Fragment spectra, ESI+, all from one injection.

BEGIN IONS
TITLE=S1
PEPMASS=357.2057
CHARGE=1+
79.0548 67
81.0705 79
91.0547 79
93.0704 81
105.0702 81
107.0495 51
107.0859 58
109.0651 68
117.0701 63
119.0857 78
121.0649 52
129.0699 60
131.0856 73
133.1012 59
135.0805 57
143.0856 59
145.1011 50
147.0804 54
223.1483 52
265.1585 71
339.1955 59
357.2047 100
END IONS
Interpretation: Composition C22H29O4+; not identified further. (p = 1.00). Eluted at 603 s.

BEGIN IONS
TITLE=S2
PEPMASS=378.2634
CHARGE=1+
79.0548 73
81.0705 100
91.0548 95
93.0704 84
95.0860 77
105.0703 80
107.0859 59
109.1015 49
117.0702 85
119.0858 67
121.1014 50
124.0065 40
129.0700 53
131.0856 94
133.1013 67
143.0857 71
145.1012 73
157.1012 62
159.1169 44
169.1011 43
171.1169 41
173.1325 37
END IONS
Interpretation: Composition C22H36NO4+; not identified further. (p = 1.00). Eluted at 599 s.

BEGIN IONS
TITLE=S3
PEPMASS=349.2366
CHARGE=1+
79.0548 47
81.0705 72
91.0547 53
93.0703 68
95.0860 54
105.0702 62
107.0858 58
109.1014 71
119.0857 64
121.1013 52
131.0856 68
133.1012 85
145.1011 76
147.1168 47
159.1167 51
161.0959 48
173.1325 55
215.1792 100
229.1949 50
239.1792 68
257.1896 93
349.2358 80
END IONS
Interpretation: Composition C21H33O4+; not identified further. (p = 1.00). Eluted at 619 s.

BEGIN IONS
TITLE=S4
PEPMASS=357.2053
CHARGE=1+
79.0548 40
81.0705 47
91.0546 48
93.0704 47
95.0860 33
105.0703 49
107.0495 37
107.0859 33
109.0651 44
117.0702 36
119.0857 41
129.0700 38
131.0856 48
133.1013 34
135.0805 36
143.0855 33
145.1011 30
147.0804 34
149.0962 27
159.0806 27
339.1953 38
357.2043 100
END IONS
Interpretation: No annotation. Eluted at 610 s.

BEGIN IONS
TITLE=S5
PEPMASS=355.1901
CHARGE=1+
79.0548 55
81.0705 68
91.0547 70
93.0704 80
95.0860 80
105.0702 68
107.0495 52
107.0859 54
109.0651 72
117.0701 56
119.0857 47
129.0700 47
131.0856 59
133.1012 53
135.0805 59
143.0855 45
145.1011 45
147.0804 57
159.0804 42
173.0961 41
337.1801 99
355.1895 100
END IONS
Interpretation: Composition C22H27O4+; not identified further. (p = 0.97). Eluted at 603 s.

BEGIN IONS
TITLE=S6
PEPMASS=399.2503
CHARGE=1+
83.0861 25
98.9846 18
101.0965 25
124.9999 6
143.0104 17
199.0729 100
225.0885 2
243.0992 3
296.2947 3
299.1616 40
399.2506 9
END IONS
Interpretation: Level 3: C18H39O7P | [M+H]+ | Tri(butoxyethyl)phosphate or isomer | CCCCOCCOP(=O)(OCCOCCCC)OCCOCCCC. Belongs to Organic acids and derivatives / Organic phosphoric acids and derivatives. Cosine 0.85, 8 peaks. Eluted at 626 s.

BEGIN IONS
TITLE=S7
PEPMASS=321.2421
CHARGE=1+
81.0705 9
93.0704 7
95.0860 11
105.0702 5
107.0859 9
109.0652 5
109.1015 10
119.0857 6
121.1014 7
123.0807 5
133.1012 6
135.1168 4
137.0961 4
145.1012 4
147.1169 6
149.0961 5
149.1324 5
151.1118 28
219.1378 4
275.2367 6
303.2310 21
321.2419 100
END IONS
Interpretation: Ion C20H33O3+, likely [M+H]+ of C20H32O3; structure open. (p = 0.84). Eluted at 617 s.
Possible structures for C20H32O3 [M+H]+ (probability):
11-(3,4-dimethyl-5-propylfuran-2-yl)undec-10-enoic acid, CCCc1oc(C=CCCCCCCCCC(=O)O)c(C)c1C 0.26
6-Oxocativic acid, CC1=CC(=O)C2C(C)(C)CCCC2(C)C1CCC(C)CC(=O)O 0.16
something else 0.58

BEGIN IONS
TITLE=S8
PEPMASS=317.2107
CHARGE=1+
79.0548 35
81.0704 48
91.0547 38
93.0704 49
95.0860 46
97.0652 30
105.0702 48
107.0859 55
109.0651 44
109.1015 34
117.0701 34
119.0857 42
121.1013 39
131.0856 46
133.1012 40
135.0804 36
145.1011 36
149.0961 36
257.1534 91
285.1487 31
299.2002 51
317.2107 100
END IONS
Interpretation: Ion C20H29O3+, likely [M+H]+ of C20H28O3; structure open. (p = 0.72). Eluted at 629 s.

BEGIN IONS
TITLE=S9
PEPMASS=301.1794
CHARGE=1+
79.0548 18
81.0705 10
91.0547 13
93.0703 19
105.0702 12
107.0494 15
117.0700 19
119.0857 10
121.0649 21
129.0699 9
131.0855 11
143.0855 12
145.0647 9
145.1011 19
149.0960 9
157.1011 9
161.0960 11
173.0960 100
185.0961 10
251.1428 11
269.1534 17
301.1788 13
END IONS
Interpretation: Composition C19H25O3+; not identified further. (p = 1.00). Eluted at 608 s.

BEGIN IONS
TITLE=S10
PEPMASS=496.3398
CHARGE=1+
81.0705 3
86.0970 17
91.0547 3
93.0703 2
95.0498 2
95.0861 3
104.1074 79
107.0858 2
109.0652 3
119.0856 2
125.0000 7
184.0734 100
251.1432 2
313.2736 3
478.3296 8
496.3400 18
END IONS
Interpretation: Level 3: LPC 16:0 | C24H50NO7P | [M+H]+. Eluted at 618 s.

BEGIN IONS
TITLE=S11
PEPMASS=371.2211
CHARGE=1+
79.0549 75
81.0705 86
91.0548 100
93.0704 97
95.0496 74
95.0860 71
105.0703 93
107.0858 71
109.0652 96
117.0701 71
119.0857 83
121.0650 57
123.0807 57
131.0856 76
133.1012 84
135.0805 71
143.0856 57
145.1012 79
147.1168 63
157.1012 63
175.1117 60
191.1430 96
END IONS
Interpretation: Level 3: related to the [M+H-H2O]+ ion of 5-[2-(furan-3-yl)ethyl]-8-hydroxy-5,6,8a-trimethyl-3,4,4a,6,7,8-hexahydronaphthalene-1-carboxylic acid, CC1CC(O)C2(C)C(C(=O)O)=CCCC2C1(C)CCc1ccoc1, with +C3H4O (+56.0262 Da). 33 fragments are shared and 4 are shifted. That gives C23H31O4+. The formula is firmer than the structure. Eluted at 606 s.

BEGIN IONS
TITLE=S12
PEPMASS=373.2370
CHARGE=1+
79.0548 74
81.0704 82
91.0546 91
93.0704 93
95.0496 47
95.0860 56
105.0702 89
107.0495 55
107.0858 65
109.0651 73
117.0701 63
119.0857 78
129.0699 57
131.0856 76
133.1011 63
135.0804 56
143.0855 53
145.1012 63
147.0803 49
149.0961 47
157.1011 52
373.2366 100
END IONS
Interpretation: [M+H]+ of C23H32O4. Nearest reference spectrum Prorenoate, CC12CCC(=O)C=C1C1CC1C1C2CCC2(C)C1CCC2(O)CCC(=O)O; the fit is partial, so an isomer is as likely. Compound class: Lipids and lipid-like molecules > Steroids and steroid derivatives. Eluted at 613 s.

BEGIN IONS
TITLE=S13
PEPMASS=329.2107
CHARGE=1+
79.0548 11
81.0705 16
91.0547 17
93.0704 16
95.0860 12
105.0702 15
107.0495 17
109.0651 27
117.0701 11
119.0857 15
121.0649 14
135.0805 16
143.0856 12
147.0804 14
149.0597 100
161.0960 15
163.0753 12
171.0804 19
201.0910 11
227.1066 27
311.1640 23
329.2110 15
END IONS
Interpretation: Composition C21H29O3+; not identified further. (p = 0.99). Eluted at 600 s.

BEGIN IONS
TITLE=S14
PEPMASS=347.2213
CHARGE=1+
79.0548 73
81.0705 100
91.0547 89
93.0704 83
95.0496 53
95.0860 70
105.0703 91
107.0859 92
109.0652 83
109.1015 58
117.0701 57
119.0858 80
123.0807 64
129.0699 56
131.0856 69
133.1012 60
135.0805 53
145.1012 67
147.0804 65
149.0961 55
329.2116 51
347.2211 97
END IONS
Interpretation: Ion C21H31O4+, likely [M+H]+ of C21H30O4; structure open. (p = 0.87). Eluted at 600 s.

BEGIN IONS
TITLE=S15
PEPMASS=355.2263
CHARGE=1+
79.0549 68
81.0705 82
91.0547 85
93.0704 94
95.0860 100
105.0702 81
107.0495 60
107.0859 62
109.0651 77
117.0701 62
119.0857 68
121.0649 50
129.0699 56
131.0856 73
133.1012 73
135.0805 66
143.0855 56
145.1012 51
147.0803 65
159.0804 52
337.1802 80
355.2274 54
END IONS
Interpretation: Composition C23H31O3+; not identified further. (p = 1.00). Eluted at 604 s.

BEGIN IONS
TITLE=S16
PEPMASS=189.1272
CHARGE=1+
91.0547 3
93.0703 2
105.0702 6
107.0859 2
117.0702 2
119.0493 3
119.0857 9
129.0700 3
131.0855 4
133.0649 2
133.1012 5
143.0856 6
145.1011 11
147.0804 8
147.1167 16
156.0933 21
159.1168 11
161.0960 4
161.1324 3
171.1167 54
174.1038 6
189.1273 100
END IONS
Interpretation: Composition C13H17O+; not identified further. (p = 1.00). Eluted at 601 s.

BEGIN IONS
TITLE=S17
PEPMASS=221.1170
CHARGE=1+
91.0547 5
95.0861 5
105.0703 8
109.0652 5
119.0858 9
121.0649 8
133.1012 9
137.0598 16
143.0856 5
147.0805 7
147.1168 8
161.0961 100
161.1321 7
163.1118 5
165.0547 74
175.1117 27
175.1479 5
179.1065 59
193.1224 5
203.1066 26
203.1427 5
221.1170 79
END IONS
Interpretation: Composition C13H17O3+; not identified further. (p = 1.00). Eluted at 618 s.

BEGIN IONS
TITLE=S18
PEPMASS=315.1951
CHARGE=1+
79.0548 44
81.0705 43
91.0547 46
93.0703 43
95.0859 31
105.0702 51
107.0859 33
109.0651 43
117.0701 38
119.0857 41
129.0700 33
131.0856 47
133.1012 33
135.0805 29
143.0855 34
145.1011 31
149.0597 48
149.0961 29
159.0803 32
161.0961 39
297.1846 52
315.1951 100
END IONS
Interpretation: Composition C20H27O3+; not identified further. (p = 1.00). Eluted at 615 s.

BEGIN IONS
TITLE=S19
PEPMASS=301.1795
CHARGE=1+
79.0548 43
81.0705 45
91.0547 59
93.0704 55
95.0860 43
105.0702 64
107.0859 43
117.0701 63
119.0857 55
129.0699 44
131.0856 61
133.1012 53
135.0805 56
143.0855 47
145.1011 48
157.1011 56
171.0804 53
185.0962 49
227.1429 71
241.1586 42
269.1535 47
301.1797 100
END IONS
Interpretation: Composition C19H25O3+; not identified further. (p = 1.00). Eluted at 602 s.

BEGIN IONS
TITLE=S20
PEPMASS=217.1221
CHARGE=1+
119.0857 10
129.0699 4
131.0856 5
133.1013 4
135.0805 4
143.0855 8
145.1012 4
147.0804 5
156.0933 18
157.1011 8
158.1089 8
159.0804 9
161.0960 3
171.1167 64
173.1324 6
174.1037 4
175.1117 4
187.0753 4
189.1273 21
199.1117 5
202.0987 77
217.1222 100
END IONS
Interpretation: Composition C14H17O2+; not identified further. (p = 0.99). Eluted at 601 s.

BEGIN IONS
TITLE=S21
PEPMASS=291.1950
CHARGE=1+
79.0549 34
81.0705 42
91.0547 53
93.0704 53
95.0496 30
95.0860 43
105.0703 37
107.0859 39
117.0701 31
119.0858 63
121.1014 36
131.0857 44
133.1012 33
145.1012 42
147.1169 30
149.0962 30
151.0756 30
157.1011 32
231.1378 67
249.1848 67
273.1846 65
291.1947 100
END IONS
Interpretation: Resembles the [M+H-H2O]+ spectrum of FA 18:4+1O (CCC=CCC1C(=O)C=CC1CCCCCCCC(=O)O, m/z 275.2006); the precursor differs by +O. 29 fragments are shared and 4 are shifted. That gives C18H27O3+. The link is tentative. Eluted at 604 s.

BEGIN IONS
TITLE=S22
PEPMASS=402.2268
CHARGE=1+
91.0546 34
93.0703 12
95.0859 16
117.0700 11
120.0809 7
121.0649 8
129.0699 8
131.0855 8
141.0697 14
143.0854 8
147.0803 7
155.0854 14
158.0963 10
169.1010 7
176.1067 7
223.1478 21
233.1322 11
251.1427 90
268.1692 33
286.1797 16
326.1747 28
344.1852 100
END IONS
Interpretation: Composition C23H32NO5+; not identified further. (p = 0.95). Eluted at 609 s.

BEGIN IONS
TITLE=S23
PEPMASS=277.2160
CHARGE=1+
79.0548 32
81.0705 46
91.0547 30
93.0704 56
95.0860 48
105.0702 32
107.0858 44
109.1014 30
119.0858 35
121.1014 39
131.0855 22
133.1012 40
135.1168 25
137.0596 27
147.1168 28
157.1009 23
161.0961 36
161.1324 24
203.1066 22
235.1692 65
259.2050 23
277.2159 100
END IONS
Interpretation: Composition C18H29O2+; not identified further. (p = 1.00). Eluted at 625 s.

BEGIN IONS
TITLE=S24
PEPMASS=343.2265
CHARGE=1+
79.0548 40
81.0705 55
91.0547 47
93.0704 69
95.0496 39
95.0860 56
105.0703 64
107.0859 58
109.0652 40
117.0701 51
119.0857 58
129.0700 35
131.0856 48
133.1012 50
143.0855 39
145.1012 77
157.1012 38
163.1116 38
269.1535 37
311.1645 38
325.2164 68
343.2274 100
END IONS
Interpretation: Composition C22H31O3+; not identified further. (p = 1.00). Eluted at 601 s.

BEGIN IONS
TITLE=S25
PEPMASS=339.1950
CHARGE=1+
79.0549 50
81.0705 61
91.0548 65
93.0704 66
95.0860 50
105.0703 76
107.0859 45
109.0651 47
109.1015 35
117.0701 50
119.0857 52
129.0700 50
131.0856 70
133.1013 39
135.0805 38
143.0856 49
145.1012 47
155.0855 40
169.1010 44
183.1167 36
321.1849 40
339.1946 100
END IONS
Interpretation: Composition C22H27O3+; not identified further. (p = 1.00). Eluted at 602 s.

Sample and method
Source given for the study: environmental samples
Mass spectrometer: Q Exactive
Material: seawater dissolved organic matter
Extract: PPL solid-phase extraction
Project: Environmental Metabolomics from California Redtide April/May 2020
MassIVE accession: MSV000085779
